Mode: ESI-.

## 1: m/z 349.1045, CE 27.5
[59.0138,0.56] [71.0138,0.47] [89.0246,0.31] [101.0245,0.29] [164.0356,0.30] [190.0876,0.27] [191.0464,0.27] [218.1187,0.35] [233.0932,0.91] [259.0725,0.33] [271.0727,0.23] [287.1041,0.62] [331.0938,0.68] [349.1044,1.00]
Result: Likely formula C16H18N2O7 ([M-H]-, ion C16H17N2O7-).
Peak formulas, by exact mass: 59.0138: C2H3O2- | 71.0138: C3H3O2- | 89.0246: C3H5O3- | 101.0245: C4H5O3- | 164.0356: C8H6NO3- | 190.0876: C11H12NO2- | 191.0464: C9H7N2O3- | 218.1187: C13H16NO2- | 233.0932: C12H13N2O3- | 259.0725: C13H11N2O4- | 271.0727: C14H11N2O4- | 287.1041: C15H15N2O4- | 331.0938: C16H15N2O6- | 349.1044: C16H17N2O7- (precursor)

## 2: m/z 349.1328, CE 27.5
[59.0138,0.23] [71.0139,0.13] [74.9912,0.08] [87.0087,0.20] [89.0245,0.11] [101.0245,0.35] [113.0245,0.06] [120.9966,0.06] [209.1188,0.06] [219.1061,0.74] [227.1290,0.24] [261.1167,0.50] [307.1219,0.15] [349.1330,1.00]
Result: Ion formula probably C15H25O7S-.
Peak formulas, by exact mass: 59.0138: C2H3O2- | 71.0139: C3H3O2- | 74.9912: C2H3OS- | 87.0087: C3H3O3- | 89.0245: C3H5O3- | 101.0245: C4H5O3- | 113.0245: C5H5O3- | 120.9966: C3H5O3S- | 209.1188: C12H17O3- | 219.1061: C10H19O3S- | 227.1290: C12H19O4- | 261.1167: C12H21O4S- | 307.1219: C13H23O6S- | 349.1330: C15H25O7S- (precursor)

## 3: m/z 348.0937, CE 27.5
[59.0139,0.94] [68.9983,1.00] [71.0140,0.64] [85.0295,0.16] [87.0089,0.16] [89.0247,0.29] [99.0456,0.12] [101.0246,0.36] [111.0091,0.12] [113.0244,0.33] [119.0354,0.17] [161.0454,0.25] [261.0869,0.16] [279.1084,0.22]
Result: Ion formula probably C13H18NO10-.
Peak formulas, by exact mass: 59.0139: C2H3O2- | 68.9983: C3HO2- | 71.0140: C3H3O2- | 85.0295: C4H5O2- | 87.0089: C3H3O3- | 89.0247: C3H5O3- | 99.0456: C5H7O2- | 101.0246: C4H5O3- | 111.0091: C5H3O3- | 113.0244: C5H5O3- | 119.0354: C4H7O4- | 161.0454: C6H9O5- | 261.0869: C10H15NO7-•
Possible structures for C12H17NO8 [M+HCOO]- (probability): Gynocardin, N#CC1(OC2OC(CO)C(O)C(O)C2O)C=CC(O)C1O 30% | O=C1C=CC(=O)N1CCOC1OC(CO)C(O)C(O)C1O 8% | N#CC1(OC2OC(CO)C(O)C(O)C2O)CC2OC2C1O 4% | not listed 58%

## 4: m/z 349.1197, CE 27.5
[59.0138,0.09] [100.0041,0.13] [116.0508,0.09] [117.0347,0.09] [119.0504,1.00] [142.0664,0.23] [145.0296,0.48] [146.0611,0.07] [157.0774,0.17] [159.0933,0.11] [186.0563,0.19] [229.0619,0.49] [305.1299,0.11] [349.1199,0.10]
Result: The ion is C20H17N2O4-. Class: Carboxylic acids and derivatives.
Peak formulas, by exact mass: 59.0138: C2H3O2- | 100.0041: C3H2NO3- | 116.0508: C8H6N- | 117.0347: C8H5O- | 119.0504: C8H7O- | 142.0664: C10H8N- | 145.0296: C9H5O2- | 146.0611: C9H8NO- | 157.0774: C10H9N2- | 159.0933: C10H11N2- | 186.0563: C11H8NO2- | 229.0619: C12H9N2O3- | 305.1299: C19H17N2O2- | 349.1199: C20H17N2O4- (precursor)

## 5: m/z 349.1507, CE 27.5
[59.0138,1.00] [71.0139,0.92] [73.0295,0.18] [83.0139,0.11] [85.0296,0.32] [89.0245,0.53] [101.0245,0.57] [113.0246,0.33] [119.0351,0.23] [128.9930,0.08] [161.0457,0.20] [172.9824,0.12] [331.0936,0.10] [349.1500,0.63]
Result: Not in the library, but it fragments like a known compound (CC1=C(COC2OC(CO)C(O)C(O)C2O)C(C(CO)C(=O)O)CC1) offset by -12.0000 = -C. (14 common, 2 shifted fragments) Ion C15H25O9-, neutral C15H26O9. The link is tentative.
Peak formulas, by exact mass: 59.0138: C2H3O2- | 71.0139: C3H3O2- | 73.0295: C3H5O2- | 83.0139: C4H3O2- | 85.0296: C4H5O2- | 89.0245: C3H5O3- | 101.0245: C4H5O3- | 113.0246: C5H5O3- | 119.0351: C4H7O4- | 161.0457: C6H9O5- | 349.1500: C15H25O9- (precursor)

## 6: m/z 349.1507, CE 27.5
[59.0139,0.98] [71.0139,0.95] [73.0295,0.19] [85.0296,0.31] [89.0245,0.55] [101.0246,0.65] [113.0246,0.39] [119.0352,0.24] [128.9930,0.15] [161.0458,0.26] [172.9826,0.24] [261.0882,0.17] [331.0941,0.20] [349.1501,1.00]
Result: Likely formula C15H26O9 ([M-H]-, ion C15H25O9-).
Peak formulas, by exact mass: 59.0139: C2H3O2- | 71.0139: C3H3O2- | 73.0295: C3H5O2- | 85.0296: C4H5O2- | 89.0245: C3H5O3- | 101.0246: C4H5O3- | 113.0246: C5H5O3- | 119.0352: C4H7O4- | 161.0458: C6H9O5- | 349.1501: C15H25O9- (precursor)

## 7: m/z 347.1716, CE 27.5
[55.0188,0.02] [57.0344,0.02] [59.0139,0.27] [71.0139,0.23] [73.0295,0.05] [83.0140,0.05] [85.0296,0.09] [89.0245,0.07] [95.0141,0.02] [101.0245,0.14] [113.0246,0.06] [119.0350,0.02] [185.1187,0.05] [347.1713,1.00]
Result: Likely formula C16H28O8 ([M-H]-, ion C16H27O8-).
Peak formulas, by exact mass: 55.0188: C3H3O- | 57.0344: C3H5O- | 59.0139: C2H3O2- | 71.0139: C3H3O2- | 73.0295: C3H5O2- | 83.0140: C4H3O2- | 85.0296: C4H5O2- | 89.0245: C3H5O3- | 95.0141: C5H3O2- | 101.0245: C4H5O3- | 113.0246: C5H5O3- | 119.0350: C4H7O4- | 185.1187: C10H17O3- | 347.1713: C16H27O8- (precursor)

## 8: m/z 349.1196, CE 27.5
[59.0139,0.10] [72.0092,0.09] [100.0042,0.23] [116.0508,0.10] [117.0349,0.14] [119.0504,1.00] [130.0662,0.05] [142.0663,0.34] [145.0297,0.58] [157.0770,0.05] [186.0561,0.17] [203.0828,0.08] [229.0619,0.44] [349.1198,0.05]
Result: The ion is C20H17N2O4-. Class: Carboxylic acids and derivatives.
Peak formulas, by exact mass: 59.0139: C2H3O2- | 72.0092: C2H2NO2- | 100.0042: C3H2NO3- | 116.0508: C8H6N- | 117.0349: C8H5O- | 119.0504: C8H7O- | 130.0662: C9H8N- | 142.0663: C10H8N- | 145.0297: C9H5O2- | 157.0770: C10H9N2- | 186.0561: C11H8NO2- | 203.0828: C11H11N2O2- | 229.0619: C12H9N2O3- | 349.1198: C20H17N2O4- (precursor)

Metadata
Study organism: Lygodium japonicum
Acquired on: Q Exactive
Study: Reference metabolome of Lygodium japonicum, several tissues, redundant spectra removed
